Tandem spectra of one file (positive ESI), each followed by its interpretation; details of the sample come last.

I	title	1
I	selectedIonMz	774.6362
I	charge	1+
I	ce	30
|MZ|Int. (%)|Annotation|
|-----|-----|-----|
|184.0732|100|C5H15NO4P+|
|92.1046|10||
|86.0970|10|C5H12N+|
Result: Lipid: PC O-36:1 (C44H88NO7P, [M+H]+). RT = 192 s

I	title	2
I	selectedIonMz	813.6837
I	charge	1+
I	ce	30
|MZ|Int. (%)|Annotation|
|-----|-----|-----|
|184.0732|100|C5H15NO4P+|
|86.0970|8|C5H12N+|
Result: Level 3: SM 42:2;O2 | C47H93N2O6P | [M+H]+. RT = 193 s

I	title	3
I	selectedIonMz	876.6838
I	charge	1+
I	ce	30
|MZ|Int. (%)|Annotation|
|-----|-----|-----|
|795.3886|6||
|526.2104|6||
|425.1407|6||
|184.0732|100|C5H15NO4P+|
|92.1042|15||
|66.0694|5||
Result: Lipid: PC O-44:6 (C52H94NO7P, [M+H]+). Sum composition; the individual chains are not resolved. RT = 195 s

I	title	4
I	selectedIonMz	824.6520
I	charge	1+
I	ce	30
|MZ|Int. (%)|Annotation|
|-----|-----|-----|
|375.8030|15||
|354.4029|15||
|184.0732|100|C5H15NO4P+|
|92.1071|27||
|92.1011|37||
|60.0596|11||
Result: Lipid: PC O-40:4 (C48H90NO7P, [M+H]+). RT = 195 s

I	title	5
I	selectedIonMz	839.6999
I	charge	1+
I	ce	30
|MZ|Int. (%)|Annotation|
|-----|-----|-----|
|627.4530|6|C34H64N2O6P+|
|614.5130|6||
|601.3646|6||
|383.6546|6||
|233.0102|7||
|196.2287|6||
|184.0732|100|C5H15NO4P+|
|92.1071|10||
|92.1015|19||
|86.0969|10|C5H12N+|
Result: SM 44:3;O2, C49H95N2O6P, [M+H]+; sphingomyelin by its class-specific fragments. RT = 195 s

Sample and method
Sample origin: Homo sapiens
Mass spectrometer: Thermo Q Exactive Orbitrap
Material: cultured CD34+-derived reticulocytes
Extract: MeOH:MeCN:H2O (5:3:2)
Method: lipidomics, positive mode
Dataset: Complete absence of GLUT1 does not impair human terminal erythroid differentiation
